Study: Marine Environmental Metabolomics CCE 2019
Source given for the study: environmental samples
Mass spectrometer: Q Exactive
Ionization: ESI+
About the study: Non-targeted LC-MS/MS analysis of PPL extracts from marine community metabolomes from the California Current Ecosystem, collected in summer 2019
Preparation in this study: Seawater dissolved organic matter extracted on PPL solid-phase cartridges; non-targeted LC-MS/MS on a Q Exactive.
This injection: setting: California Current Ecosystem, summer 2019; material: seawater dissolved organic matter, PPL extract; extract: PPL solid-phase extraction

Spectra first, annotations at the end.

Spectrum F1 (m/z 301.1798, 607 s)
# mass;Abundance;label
301.180;100;C19H25O3+ precursor
283.170;45;C19H23O2+ (loss of H2O)
109.102;30;C8H13+ (loss of C11H12O3)
107.086;27;C8H11+ (loss of C11H14O3)
283.206;27;
241.159;25;C17H21O+ (loss of C2H4O2)
240.233;24;
121.101;22;C9H13+ (loss of C10H12O3)
81.071;21;C6H9+
119.086;21;C9H11+ (loss of C10H14O3)
255.174;21;C18H23O+ (loss of CH2O2)
95.086;20;C7H11+
227.143;19;C16H19O+ (loss of C3H6O2)
145.101;19;
159.117;19;C12H15+ (loss of C7H10O3)
133.101;19;
157.102;18;C12H13+ (loss of C7H12O3)
147.117;18;C11H15+ (loss of C8H10O3)
171.117;18;C13H15+ (loss of C6H10O3)
199.111;17;C14H15O+ (loss of C5H10O2)
185.133;17;C14H17+ (loss of C5H8O3)
223.148;16;C17H19+ (loss of C2H6O3)
199.148;16;C15H19+ (loss of C4H6O3)
153.055;15;C8H9O3+ (loss of C11H16)
131.086;15;C10H11+ (loss of C9H14O3)
125.060;15;C7H9O2+ (loss of C12H16O)
173.132;15;C13H17+ (loss of C6H8O3)
135.081;15;C9H11O+ (loss of C10H14O2)
Spectrum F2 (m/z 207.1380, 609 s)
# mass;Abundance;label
207.138;100;C13H19O2+ precursor
151.076;59;C9H11O2+ (loss of C4H8)
123.081;11;C8H11O+ (loss of C5H8O)
95.086;9;C7H11+ (loss of C6H8O2)
165.128;9;C11H17O+ (loss of C2H2O)
133.102;8;
105.070;8;C8H9+ (loss of C5H10O2)
161.133;8;C12H17+ (loss of CH2O2)
147.117;7;C11H15+ (loss of C2H4O2)
119.086;7;C9H11+ (loss of C4H8O2)
165.114;6;
109.102;5;C8H13+ (loss of C5H6O2)
109.065;5;C7H9O+ (loss of C6H10O)
189.164;5;
121.101;5;C9H13+ (loss of C4H6O2)
81.070;5;C6H9+ (loss of C7H10O2)
107.086;5;C8H11+ (loss of C5H8O2)
93.070;5;C7H9+ (loss of C6H10O2)
123.117;5;C9H15+ (loss of C4H4O2)
137.096;5;C9H13O+ (loss of C4H6O)
147.081;4;C10H11O+ (loss of C3H8O)
85.029;4;C4H5O2+ (loss of C9H14)
149.097;4;C10H13O+ (loss of C3H6O)
189.128;4;C13H17O+ (loss of H2O)
161.096;4;C11H13O+ (loss of C2H6O)
164.084;4;
189.091;4;
137.060;3;C8H9O2+ (loss of C5H10)
Spectrum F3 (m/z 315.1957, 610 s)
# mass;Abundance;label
315.196;100;C20H27O3+ precursor
297.185;37;C20H25O2+ (loss of H2O)
187.112;33;C13H15O+ (loss of C7H12O2)
269.190;21;C19H25O+ (loss of CH2O2)
119.086;17;C9H11+ (loss of C11H16O3)
157.101;15;C12H13+ (loss of C8H14O3)
105.070;13;C8H9+
199.113;13;C14H15O+ (loss of C6H12O2)
255.175;12;C18H23O+ (loss of C2H4O2)
107.086;12;C8H11+
95.086;12;C7H11+
81.071;12;C6H9+
171.117;12;C13H15+ (loss of C7H12O3)
121.101;11;C9H13+ (loss of C11H14O3)
93.071;11;C7H9+
159.117;11;C12H15+ (loss of C8H12O3)
145.101;11;
213.127;11;C15H17O+ (loss of C5H10O2)
131.085;10;C10H11+ (loss of C10H16O3)
133.101;10;
109.101;10;C8H13+
227.143;10;
135.080;9;C9H11O+ (loss of C11H16O2)
209.133;9;C16H17+ (loss of C4H10O3)
241.122;9;C16H17O2+ (loss of C4H10O)
147.080;9;C10H11O+ (loss of C10H16O2)
147.117;8;C11H15+ (loss of C9H12O3)
297.149;8;
Spectrum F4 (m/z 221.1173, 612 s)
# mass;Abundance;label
221.117;100;C13H17O3+ precursor
137.060;49;C8H9O2+ (loss of C5H8O)
165.055;38;C9H9O3+ (loss of C4H8)
193.122;25;C12H17O2+ (loss of CO)
161.096;19;C11H13O+ (loss of C2H4O2)
179.107;15;C11H15O2+ (loss of C2H2O)
175.111;13;C12H15O+ (loss of CH2O2)
165.091;12;C10H13O2+ (loss of C3H4O)
133.101;11;
147.117;10;C11H15+ (loss of C2H2O3)
119.086;10;C9H11+ (loss of C4H6O3)
123.117;9;C9H15+ (loss of C4H2O3)
83.086;9;C6H11+ (loss of C7H6O3)
175.148;8;
125.060;8;C7H9O2+ (loss of C6H8O)
151.112;8;C10H15O+ (loss of C3H2O2)
105.070;8;C8H9+ (loss of C5H8O3)
203.106;8;
95.086;7;C7H11+ (loss of C6H6O3)
151.075;6;C9H11O2+ (loss of C4H6O)
137.096;6;C9H13O+ (loss of C4H4O2)
161.132;6;
147.080;6;C10H11O+ (loss of C3H6O2)
107.086;5;C8H11+ (loss of C5H6O3)
203.143;5;
81.070;5;C6H9+ (loss of C7H8O3)
109.065;5;C7H9O+ (loss of C6H8O2)
121.101;4;C9H13+ (loss of C4H4O3)
Spectrum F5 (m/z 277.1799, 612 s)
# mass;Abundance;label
221.117;100;C13H17O3+ (loss of C4H8)
277.181;91;C17H25O3+ precursor
165.055;37;C9H9O3+ (loss of C8H16)
161.096;37;C11H13O+ (loss of C6H12O2)
189.091;35;C12H13O2+ (loss of C5H12O)
259.206;28;
119.086;22;C9H11+ (loss of C8H14O3)
137.060;22;C8H9O2+ (loss of C9H16O)
217.159;22;C15H21O+ (loss of C2H4O2)
109.101;21;C8H13+ (loss of C9H12O3)
133.102;21;
147.117;21;C11H15+ (loss of C6H10O3)
235.169;20;
95.086;19;C7H11+ (loss of C10H14O3)
107.086;19;C8H11+ (loss of C9H14O3)
203.144;19;C14H19O+ (loss of C3H6O2)
245.154;19;C16H21O2+ (loss of CH4O)
93.070;17;C7H9+ (loss of C10H16O3)
171.117;17;C13H15+ (loss of C4H10O3)
259.171;17;
175.112;16;C12H15O+ (loss of C5H10O2)
159.117;16;C12H15+ (loss of C5H10O3)
121.102;16;C9H13+ (loss of C8H12O3)
105.070;16;C8H9+ (loss of C9H16O3)
203.107;15;C13H15O2+ (loss of C4H10O)
193.123;14;C12H17O2+ (loss of C5H8O)
199.148;14;C15H19+ (loss of C2H6O3)
81.071;14;C6H9+ (loss of C11H16O3)
Spectrum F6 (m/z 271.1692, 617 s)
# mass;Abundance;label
271.170;100;C18H23O2+ precursor
253.159;24;C18H21O+ (loss of H2O)
211.148;23;C16H19+ (loss of C2H4O2)
225.164;23;C17H21+ (loss of CH2O2)
95.086;23;C7H11+ (loss of C11H12O2)
109.065;20;C7H9O+ (loss of C11H14O)
109.101;17;C8H13+ (loss of C10H10O2)
133.101;16;
217.159;16;C15H21O+ (loss of C3H2O)
81.071;14;C6H9+ (loss of C12H14O2)
183.117;14;C14H15+ (loss of C4H8O2)
157.101;12;C12H13+ (loss of C6H10O2)
171.117;12;C13H15+ (loss of C5H8O2)
169.101;12;C13H13+ (loss of C5H10O2)
97.102;12;C7H13+ (loss of C11H10O2)
197.133;12;C15H17+ (loss of C3H6O2)
147.117;12;C11H15+ (loss of C7H8O2)
161.096;11;C11H13O+ (loss of C7H10O)
119.086;11;C9H11+ (loss of C9H12O2)
85.065;11;C5H9O+ (loss of C13H14O)
83.086;11;C6H11+ (loss of C12H12O2)
175.112;10;C12H15O+ (loss of C6H8O)
121.101;10;C9H13+ (loss of C9H10O2)
159.117;10;C12H15+ (loss of C6H8O2)
229.159;10;C16H21O+ (loss of C2H2O)
123.117;10;C9H15+ (loss of C9H8O2)
105.070;10;C8H9+ (loss of C10H14O2)
215.107;9;C14H15O2+ (loss of C4H8)
Spectrum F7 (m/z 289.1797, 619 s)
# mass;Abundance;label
289.180;100;C18H25O3+ precursor
271.170;54;C18H23O2+ (loss of H2O)
189.128;32;C13H17O+ (loss of C5H8O2)
229.159;25;C16H21O+ (loss of C2H4O2)
107.086;24;C8H11+ (loss of C10H14O3)
271.206;22;
135.081;21;C9H11O+ (loss of C9H14O2)
109.065;21;C7H9O+ (loss of C11H16O2)
171.117;20;C13H15+ (loss of C5H10O3)
121.101;20;C9H13+ (loss of C9H12O3)
145.101;20;
159.117;20;C12H15+ (loss of C6H10O3)
213.127;19;
119.086;18;C9H11+ (loss of C9H14O3)
231.138;17;C15H19O2+ (loss of C3H6O)
147.117;16;C11H15+ (loss of C7H10O3)
95.086;16;C7H11+ (loss of C11H14O3)
211.148;15;C16H19+ (loss of C2H6O3)
173.133;15;C13H17+ (loss of C5H8O3)
187.148;15;C14H19+ (loss of C4H6O3)
109.102;15;C8H13+ (loss of C10H12O3)
133.102;14;
93.070;14;C7H9+ (loss of C11H16O3)
243.175;14;C17H23O+ (loss of CH2O2)
173.096;14;
187.111;14;
105.070;14;C8H9+ (loss of C10H16O3)
185.133;13;C14H17+ (loss of C4H8O3)
Spectrum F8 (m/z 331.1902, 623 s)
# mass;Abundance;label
271.170;100;C18H23O2+ (loss of C2H4O2)
331.191;84;C20H27O4+ precursor
95.086;46;C7H11+
149.060;41;C9H9O2+ (loss of C11H18O2)
119.086;39;C9H11+
133.101;37;
313.217;37;
109.102;36;C8H13+
105.070;35;C8H9+
107.086;34;C8H11+
121.102;33;C9H13+
313.180;32;C20H25O3+ (loss of H2O)
159.118;32;C12H15+ (loss of C8H12O4)
93.071;30;C7H9+
81.070;30;C6H9+
149.096;29;C10H13O+ (loss of C10H14O3)
109.065;29;C7H9O+
205.123;25;C13H17O2+ (loss of C7H10O2)
123.117;25;C9H15+
213.128;25;C15H17O+ (loss of C5H10O3)
157.101;24;C12H13+ (loss of C8H14O4)
173.133;24;C13H17+ (loss of C7H10O4)
145.102;24;
191.107;24;C12H15O2+ (loss of C8H12O2)
95.050;24;C6H7O+
147.117;23;C11H15+ (loss of C9H12O4)
173.097;23;
183.118;22;C14H15+ (loss of C6H12O4)
Spectrum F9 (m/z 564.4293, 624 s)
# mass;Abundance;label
306.210;100;C15H32NO3S+
324.220;74;C15H34NO4S+
124.007;32;C2H6NO3S+
546.419;22;C30H60NO5S+ (loss of H2O)
95.086;14;C7H11+
81.071;11;C6H9+
109.102;9;C8H13+
528.408;8;
224.237;8;C15H30N+
528.369;6;
100.113;5;C6H14N+
97.102;4;C7H13+
83.086;4;C6H11+
105.996;4;
123.117;3;
121.101;3;
135.117;3;
320.226;2;
97.065;2;
564.428;2;C30H62NO6S+ precursor
137.133;2;
Spectrum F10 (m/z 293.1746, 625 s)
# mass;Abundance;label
293.175;100;C17H25O4+ precursor
237.112;60;C13H17O4+ (loss of C4H8)
209.117;20;C12H17O3+ (loss of C5H8O)
181.050;16;C9H9O4+ (loss of C8H16)
191.107;9;C12H15O2+ (loss of C5H10O2)
219.102;7;C13H15O3+ (loss of C4H10O)
251.128;6;
153.055;6;C8H9O3+ (loss of C9H16O)
111.044;4;C6H7O2+ (loss of C11H18O2)
107.086;3;C8H11+ (loss of C9H14O4)
163.112;3;C11H15O+ (loss of C6H10O3)
149.133;3;C11H17+ (loss of C6H8O4)
159.080;3;C11H11O+ (loss of C6H14O3)
173.096;3;
149.096;3;C10H13O+ (loss of C7H12O3)
195.102;2;
137.096;2;
177.091;2;
121.101;2;
247.170;2;
234.193;2;
163.039;2;
145.101;2;
221.081;2;
101.024;2;
229.159;2;
275.165;2;
125.060;1;
Spectrum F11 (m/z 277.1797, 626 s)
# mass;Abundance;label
235.169;100;C15H23O2+ (loss of C2H2O)
277.180;89;C17H25O3+ precursor
161.096;19;C11H13O+ (loss of C6H12O2)
179.107;16;C11H15O2+ (loss of C6H10O)
221.117;12;C13H17O3+ (loss of C4H8)
203.107;11;C13H15O2+ (loss of C4H10O)
175.112;5;C12H15O+ (loss of C5H10O2)
165.055;4;C9H9O3+ (loss of C8H16)
219.138;4;
Spectrum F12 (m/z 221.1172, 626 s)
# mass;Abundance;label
161.096;100;C11H13O+ (loss of C2H4O2)
221.117;73;C13H17O3+ precursor
165.055;73;C9H9O3+ (loss of C4H8)
179.107;59;C11H15O2+ (loss of C2H2O)
203.107;24;C13H15O2+ (loss of H2O)
175.112;21;C12H15O+ (loss of CH2O2)
137.060;16;C8H9O2+ (loss of C5H8O)
123.117;8;C9H15+ (loss of C4H2O3)
133.102;7;
165.091;7;C10H13O2+ (loss of C3H4O)
193.122;5;C12H17O2+ (loss of CO)
119.086;5;C9H11+ (loss of C4H6O3)
105.071;5;C8H9+ (loss of C5H8O3)
81.071;4;C6H9+ (loss of C7H8O3)
95.086;4;C7H11+ (loss of C6H6O3)
109.101;4;
147.081;4;
193.159;3;
147.117;3;
105.034;3;
107.086;3;
151.112;3;
179.142;3;
203.142;3;
137.096;2;
121.102;2;
93.071;2;
163.075;2;
Spectrum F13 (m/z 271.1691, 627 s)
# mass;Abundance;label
271.169;100;C18H23O2+ precursor
225.164;23;C17H21+ (loss of CH2O2)
183.117;12;C14H15+ (loss of C4H8O2)
253.159;12;C18H21O+ (loss of H2O)
211.149;10;C16H19+ (loss of C2H4O2)
169.101;10;C13H13+ (loss of C5H10O2)
133.101;9;
119.086;9;C9H11+ (loss of C9H12O2)
215.107;9;C14H15O2+ (loss of C4H8)
171.116;9;C13H15+ (loss of C5H8O2)
213.128;8;C15H17O+ (loss of C3H6O)
211.112;7;C15H15O+ (loss of C3H8O)
197.096;7;C14H13O+ (loss of C4H10O)
95.086;7;C7H11+ (loss of C11H12O2)
185.132;6;C14H17+ (loss of C4H6O2)
187.112;6;C13H15O+ (loss of C5H8O)
157.101;6;C12H13+ (loss of C6H10O2)
145.101;6;
109.065;5;C7H9O+ (loss of C11H14O)
229.158;5;
143.085;5;C11H11+ (loss of C7H12O2)
197.133;5;C15H17+ (loss of C3H6O2)
147.117;5;C11H15+ (loss of C7H8O2)
81.071;5;C6H9+ (loss of C12H14O2)
173.097;5;
107.086;5;C8H11+ (loss of C10H12O2)
105.070;5;C8H9+ (loss of C10H14O2)
229.123;5;C15H17O2+ (loss of C3H6)
Spectrum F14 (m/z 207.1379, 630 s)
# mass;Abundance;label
207.138;100;C13H19O2+ precursor
165.091;13;C10H13O2+ (loss of C3H6)
178.099;13;C11H14O2+•
165.113;13;
165.128;10;C11H17O+ (loss of C2H2O)
133.101;10;
151.075;10;C9H11O2+ (loss of C4H8)
119.086;10;C9H11+ (loss of C4H8O2)
147.117;10;C11H15+ (loss of C2H4O2)
95.086;10;C7H11+ (loss of C6H8O2)
123.081;9;C8H11O+ (loss of C5H8O)
109.101;8;C8H13+ (loss of C5H6O2)
105.070;7;C8H9+ (loss of C5H10O2)
107.086;7;C8H11+ (loss of C5H8O2)
137.096;6;C9H13O+ (loss of C4H6O)
123.117;6;C9H15+ (loss of C4H4O2)
189.164;6;
163.075;6;C10H11O2+ (loss of C3H8)
115.964;5;
121.101;5;C9H13+ (loss of C4H6O2)
161.096;5;C11H13O+ (loss of C2H6O)
109.065;5;C7H9O+ (loss of C6H10O)
161.133;5;C12H17+ (loss of CH2O2)
91.055;4;C7H7+ (loss of C6H12O2)
81.070;4;C6H9+ (loss of C7H10O2)
149.132;4;C11H17+ (loss of C2H2O2)
171.117;4;C13H15+ (loss of 2 H2O)
93.070;4;C7H9+ (loss of C6H10O2)
Spectrum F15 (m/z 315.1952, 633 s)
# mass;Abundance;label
315.196;100;C20H27O3+ precursor
259.133;33;C16H19O3+ (loss of C4H8)
297.335;23;
203.071;14;C12H11O3+ (loss of C8H16)
107.086;10;C8H11+
255.174;10;
297.186;8;C20H25O2+ (loss of H2O)
171.117;7;C13H15+ (loss of C7H12O3)
185.096;7;C13H13O+ (loss of C7H14O2)
187.112;6;C13H15O+ (loss of C7H12O2)
145.101;6;
157.101;6;C12H13+ (loss of C8H14O3)
159.117;6;C12H15+ (loss of C8H12O3)
121.102;6;C9H13+ (loss of C11H14O3)
269.189;5;
133.101;5;
151.075;5;C9H11O2+ (loss of C11H16O)
105.070;5;C8H9+
109.102;5;C8H13+
95.086;5;C7H11+
199.112;5;C14H15O+ (loss of C6H12O2)
119.086;5;C9H11+ (loss of C11H16O3)
91.055;4;C7H7+
135.081;4;C9H11O+ (loss of C11H16O2)
81.071;4;C6H9+
185.133;4;C14H17+ (loss of C6H10O3)
283.170;4;C19H23O2+ (loss of CH4O)
93.070;4;C7H9+
Spectrum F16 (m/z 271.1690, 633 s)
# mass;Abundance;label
133.101;100;
271.169;95;C18H23O2+ precursor
253.159;14;
95.086;13;C7H11+ (loss of C11H12O2)
109.065;10;C7H9O+ (loss of C11H14O)
189.091;10;C12H13O2+ (loss of C6H10)
173.096;9;
225.164;9;C17H21+ (loss of CH2O2)
211.149;9;C16H19+ (loss of C2H4O2)
229.159;8;C16H21O+ (loss of C2H2O)
151.075;8;C9H11O2+ (loss of C9H12)
243.175;7;C17H23O+ (loss of CO)
81.070;7;C6H9+ (loss of C12H14O2)
109.102;6;C8H13+ (loss of C10H10O2)
183.117;5;C14H15+ (loss of C4H8O2)
213.128;5;C15H17O+ (loss of C3H6O)
119.086;5;C9H11+ (loss of C9H12O2)
187.113;5;C13H15O+ (loss of C5H8O)
171.117;5;C13H15+ (loss of C5H8O2)
107.086;5;C8H11+ (loss of C10H12O2)
215.107;4;C14H15O2+ (loss of C4H8)
169.101;4;C13H13+ (loss of C5H10O2)
121.101;4;C9H13+ (loss of C9H10O2)
211.112;4;C15H15O+ (loss of C3H8O)
93.070;4;C7H9+ (loss of C11H14O2)
105.070;4;C8H9+ (loss of C10H14O2)
235.206;4;
147.117;3;
Spectrum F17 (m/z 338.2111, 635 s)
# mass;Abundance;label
338.212;100;C22H28NO2+ precursor
294.222;49;C21H28N+ (loss of CO2)
320.201;45;C22H26NO+ (loss of H2O)
310.217;14;C21H28NO+ (loss of CO)
123.117;14;C9H15+
321.241;11;
302.190;11;C22H24N+ (loss of 2 H2O)
109.102;7;C8H13+
95.086;7;C7H11+
81.070;5;C6H9+
187.148;5;C14H19+ (loss of C8H9NO2)
97.102;5;C7H13+
107.086;5;C8H11+
119.086;4;C9H11+
145.101;4;
303.233;4;
121.102;4;C9H13+
292.207;3;C21H26N+ (loss of CH2O2)
123.081;3;C8H11O+
149.133;3;C11H17+ (loss of C11H11NO2)
183.116;3;
163.148;3;C12H19+ (loss of C10H9NO2)
208.114;3;C15H14N+ (loss of C7H14O2)
93.071;3;C7H9+
274.156;3;
246.130;3;
147.117;3;C11H15+ (loss of C11H13NO2)
135.116;3;C10H15+
Spectrum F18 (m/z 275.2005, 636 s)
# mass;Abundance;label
275.200;100;C18H27O2+ precursor
185.154;58;C11H21O2+ (loss of C7H6)
215.179;45;C16H23+ (loss of C2H4O2)
257.190;26;C18H25O+ (loss of H2O)
119.086;22;C9H11+ (loss of C9H16O2)
121.101;20;C9H13+ (loss of C9H14O2)
95.086;18;C7H11+ (loss of C11H16O2)
133.101;17;
91.055;15;C7H7+ (loss of C11H20O2)
93.070;15;C7H9+ (loss of C11H18O2)
109.102;15;C8H13+ (loss of C10H14O2)
81.071;14;C6H9+ (loss of C12H18O2)
105.070;14;C8H9+ (loss of C10H18O2)
145.101;14;
159.117;14;C12H15+ (loss of C6H12O2)
131.086;14;C10H11+ (loss of C8H16O2)
107.086;13;C8H11+ (loss of C10H16O2)
175.148;13;C13H19+ (loss of C5H8O2)
135.117;13;C10H15+ (loss of C8H12O2)
173.133;12;C13H17+ (loss of C5H10O2)
229.195;11;C17H25+ (loss of CH2O2)
161.132;11;C12H17+ (loss of C6H10O2)
147.117;10;C11H15+ (loss of C7H12O2)
239.179;10;C18H23+ (loss of 2 H2O)
215.145;9;
79.055;7;C6H7+ (loss of C12H20O2)
229.159;7;C16H21O+ (loss of C2H6O)
123.117;7;C9H15+ (loss of C9H12O2)
Spectrum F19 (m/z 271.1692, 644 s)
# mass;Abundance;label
271.170;100;C18H23O2+ precursor
215.143;24;C15H19O+ (loss of C3H4O)
149.060;23;C9H9O2+ (loss of C9H14)
229.159;8;C16H21O+ (loss of C2H2O)
215.108;8;C14H15O2+ (loss of C4H8)
173.096;7;
121.102;6;C9H13+ (loss of C9H10O2)
133.101;6;
213.127;6;C15H17O+ (loss of C3H6O)
159.081;6;C11H11O+ (loss of C7H12O)
253.159;6;C18H21O+ (loss of H2O)
119.086;5;C9H11+ (loss of C9H12O2)
173.133;5;C13H17+ (loss of C5H6O2)
151.075;5;C9H11O2+ (loss of C9H12)
171.118;4;C13H15+ (loss of C5H8O2)
159.117;4;C12H15+ (loss of C6H8O2)
109.065;4;C7H9O+ (loss of C11H14O)
109.102;4;C8H13+ (loss of C10H10O2)
211.149;4;C16H19+ (loss of C2H4O2)
256.145;4;
189.128;4;C13H17O+ (loss of C5H6O)
228.151;3;C16H20O+•
81.070;3;C6H9+ (loss of C12H14O2)
99.008;3;
107.086;3;C8H11+ (loss of C10H12O2)
145.102;3;
187.112;3;C13H15O+ (loss of C5H8O)
85.029;3;C4H5O2+ (loss of C14H18)
Spectrum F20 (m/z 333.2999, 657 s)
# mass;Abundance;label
89.060;100;
151.097;51;C6H15O4+ (loss of C13H26)
85.102;27;C6H13+
133.086;21;
107.071;5;C4H11O3+
83.086;2;
95.086;2;
Spectrum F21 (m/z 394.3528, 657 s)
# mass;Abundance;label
89.060;100;
195.123;76;C8H19O5+ (loss of C13H29N)
133.086;52;
377.326;34;C21H45O5+ (loss of NH3)
85.102;20;C6H13+
177.112;13;
149.024;10;
151.097;7;C6H15O4+
117.055;6;C5H9O3+
107.071;6;C4H11O3+
97.102;3;
Spectrum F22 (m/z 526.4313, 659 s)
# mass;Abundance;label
89.060;100;
133.086;73;
327.202;32;C14H31O8+ (loss of C13H29N)
177.112;15;
217.123;7;C14H17O2+
85.102;6;C6H13+
283.175;6;C12H27O7+
218.127;5;
239.149;4;C10H23O6+
221.139;3;
147.081;2;
87.045;2;
509.398;2;

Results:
F1 (301.1798): The ion is C19H25O3+.
F2 (207.1380): The ion is C13H19O2+. Confidence 1.00.
F3 (315.1957): The ion is C20H27O3+. Confidence 1.00.
F4 (221.1173): The ion is C13H17O3+. Confidence 1.00.
F5 (277.1799): The ion is C17H25O3+.
F6 (271.1692): The ion is C18H23O2+.
F7 (289.1797): The ion is C18H25O3+. Confidence 1.00.
F8 (331.1902): The ion is C20H27O4+. Confidence 1.00.
F9 (564.4293): Ion C30H62NO6S+, likely [M+H]+ of C30H61NO6S; structure open.
Structure candidates for C30H61NO6S [M+H]+, most likely first: CCCCCCCCCCCCCC(O)C(=O)NC(CS(=O)(=O)O)C(O)CCCCCCCCCCCC: 13%; other: 87%
F10 (293.1746): Ion C17H25O4+, likely [M+H]+ of C17H24O4; structure open. Confidence 0.81.
F11 (277.1797): The ion is C17H25O3+. Confidence 1.00.
F12 (221.1172): The ion is C13H17O3+. Confidence 1.00.
F13 (271.1691): The ion is C18H23O2+.
F14 (207.1379): The ion is C13H19O2+.
F15 (315.1952): The ion is C20H27O3+.
F16 (271.1690): The ion is C18H23O2+. Confidence 1.00.
F17 (338.2111): The ion is C22H28NO2+.
F18 (275.2005): The ion is C18H27O2+.
F19 (271.1692): The ion is C18H23O2+. Confidence 1.00.
F20 (333.2999): The ion is C19H41O4+.
F21 (394.3528): Ion C21H48NO5+, likely [M+NH4]+ of C21H44O5; structure open. Confidence 0.95.
Structure candidates for C21H44O5 [M+NH4]+, most likely first: 2-[2-[2-(2-tridecoxyethoxy)ethoxy]ethoxy]ethanol, CCCCCCCCCCCCCOCCOCCOCCOCCO: 13%; 2-[2-[2-(2-tridecan-7-yloxyethoxy)ethoxy]ethoxy]ethanol, CCCCCCC(CCCCCC)OCCOCCOCCOCCO: 6%; CCCCCCCCCCCC(C)OCCOCCOCCOCCO (in silico): 4%; other: 77%
F22 (526.4313): Ion C27H60NO8+, likely [M+NH4]+ of C27H56O8; structure open. Confidence 0.98.
Structure candidates for C27H56O8 [M+NH4]+, most likely first: CCCCCCCCCCCCCOCCOCCOCCOCCOCCOCCOCCO: 19%; CCCCCCCCCCCC(C)OCCOCCOCCOCCOCCOCCOCCO (in silico): 10%; other: 71%
